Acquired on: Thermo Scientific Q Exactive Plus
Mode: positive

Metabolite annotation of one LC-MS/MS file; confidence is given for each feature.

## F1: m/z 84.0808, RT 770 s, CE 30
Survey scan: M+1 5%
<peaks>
55.055|532 <C4H7+>
56.050|4521 <C3H6N+>
84.081|10000 <C5H10N+ precursor>
</peaks>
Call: Composition C5H10N+; not identified further. Estimated probability 1.00.

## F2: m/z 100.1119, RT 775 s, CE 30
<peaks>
55.055|5928 <C4H7+>
56.050|2859 <C3H6N+>
59.931|4058
68.062|1499
68.066|842
72.045|457
72.081|647 <C4H10N+>
82.065|513
83.086|10000 <C6H11+>
84.089|548
88.004|803
89.002|770
97.010|895
98.007|505
100.112|1221 <C6H14N+ precursor>
</peaks>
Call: C6H14N+; most likely C6H13N as [M+H]+. No structure assigned. Estimated probability 0.94.
Chance of each structure for C6H13N [M+H]+: Cyclohexylamine, NC1CCCCC1: 0.28; something else: 0.72

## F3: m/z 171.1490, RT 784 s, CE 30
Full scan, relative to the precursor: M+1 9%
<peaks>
55.055|876 <C4H7+>
69.070|875 <C5H9+>
72.045|7529 <C3H6NO+>
83.086|2140 <C6H11+>
89.071|9126 <C3H9N2O+>
147.945|396
148.977|726
171.149|10000 <C9H19N2O+ precursor>
</peaks>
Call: C9H19N2O+; most likely C9H18N2O as [M+H]+. No structure assigned. Estimated probability 0.90.
Chance of each structure for C9H18N2O [M+H]+: 3-Cyclohexyl-1,1-dimethylurea, CN(C)C(=O)NC1CCCCC1: 0.28; something else: 0.72

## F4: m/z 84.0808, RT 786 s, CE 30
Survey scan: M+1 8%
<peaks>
56.050|3796 <C3H6N+>
67.055|635 <C5H7+>
69.984|931
84.081|10000 <C5H10N+ precursor>
</peaks>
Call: Composition C5H10N+; not identified further. May be an in-source fragment. Estimated probability 1.00.

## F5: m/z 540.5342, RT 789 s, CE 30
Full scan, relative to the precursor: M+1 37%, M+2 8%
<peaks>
57.034|316 <C3H5O+>
57.071|775 <C4H9+>
59.050|3330 <C3H7O+>
60.060|512
70.066|518 <C4H8N+>
71.086|410 <C5H11+>
85.101|325 <C6H13+>
87.044|533 <C4H7O2+>
88.076|1322 <C4H10NO+>
89.060|737
95.085|308 <C7H11+>
101.060|914 <C5H9O2+>
102.091|901 <C5H12NO+>
117.091|767 <C6H13O2+>
133.086|307
256.264|6274 <C16H34NO+>
257.267|290
274.273|513 <C16H36NO2+>
311.295|5200 <C20H39O2+>
312.297|458
540.535|10000 <C34H70NO3+ precursor>
</peaks>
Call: Composition C34H70NO3+; not identified further. Estimated probability 0.98.
Chance of each structure for C34H69NO3 [M+H]+: 2-[dodecyl(2-hydroxyethyl)amino]ethyl octadecanoate, CCCCCCCCCCCCCCCCCC(=O)OCCN(CCO)CCCCCCCCCCCC: 0.14; something else: 0.86

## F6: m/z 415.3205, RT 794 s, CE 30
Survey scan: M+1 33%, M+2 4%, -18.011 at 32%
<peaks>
81.070|462 <C6H9+>
85.029|464 <C4H5O2+>
95.086|547 <C7H11+>
97.101|406 <C7H13+>
105.070|441 <C8H9+>
107.086|608 <C8H11+>
109.101|453 <C8H13+>
119.086|10000 <C9H11+>
120.089|517
133.065|527 <C9H9O+>
133.101|436
145.101|746 <C11H13+>
159.117|691 <C12H15+>
213.164|480 <C16H21+>
227.180|432 <C17H23+>
397.310|6299 <C27H41O2+>
398.314|858
415.319|2299 <C27H43O3+ precursor>
</peaks>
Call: Composition C27H43O3+; not identified further. Estimated probability 1.00.

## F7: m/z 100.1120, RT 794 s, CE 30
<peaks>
55.055|7153 <C4H7+>
56.050|2379 <C3H6N+>
57.935|604
58.029|469
59.931|3976
82.065|1131
83.086|10000 <C6H11+>
88.004|1085
97.010|671
100.112|2071 <C6H14N+ precursor>
</peaks>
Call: C6H14N+; most likely C6H13N as [M+H]+. No structure assigned. Estimated probability 0.95.
Chance of each structure for C6H13N [M+H]+: Cyclohexylamine, NC1CCCCC1: 0.28; something else: 0.72

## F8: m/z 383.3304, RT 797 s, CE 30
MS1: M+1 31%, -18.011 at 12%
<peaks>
67.055|687 <C5H7+>
69.071|936 <C5H9+>
81.070|2284 <C6H9+>
83.086|885 <C6H11+>
90.977|1063
93.070|906 <C7H9+>
95.086|2190 <C7H11+>
105.070|773 <C8H9+>
107.085|1160 <C8H11+>
109.101|2478 <C8H13+>
119.086|865 <C9H11+>
121.101|948 <C9H13+>
127.111|1277 <C8H15O+>
129.988|596
133.101|1161
135.117|1155 <C10H15+>
145.102|775 <C11H13+>
147.117|1001 <C11H15+>
149.132|1061 <C11H17+>
159.117|778 <C12H15+>
161.133|1493 <C12H17+>
189.163|1073 <C14H21+>
201.164|1088 <C15H21+>
203.180|545 <C15H23+>
215.181|1174
255.211|848 <C19H27+>
365.320|1960 <C27H41+>
383.332|10000 <C27H43O+ precursor>
</peaks>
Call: Composition C27H43O+; not identified further. Likely class: Steroids and steroid derivatives. Estimated probability 0.99.
Chance of each structure: 24S,25-dihydroxycholesterol, CC(CCC(O)C(C)(C)O)C1CCC2C3CC=C4CC(O)CCC4(C)C3CCC12C as [M+H-2H2O]+: 0.09; 24,26-dihydroxycholesterol, CC(CO)C(O)CCC(C)C1CCC2C3CC=C4CC(O)CCC4(C)C3CCC12C as [M+H-2H2O]+: 0.08; 24-oxocholesterol (LMST01010133), CC(C)C(=O)CCC(C)C1CCC2C3CC=C4CC(O)CCC4(C)C3CCC12C as [M+H-H2O]+: 0.07; cholest-5-ene-3beta,7alpha,26-triol, CC(CO)CCCC(C)C1CCC2C3C(O)C=C4CC(O)CCC4(C)C3CCC12C as [M+H-2H2O]+: 0.07; CC(CCC(O)(O)C(C)C)C1CCC2C3CC=C4CC(O)CCC4(C)C3CCC12C as [M+H-2H2O]+: 0.05; something else: 0.64
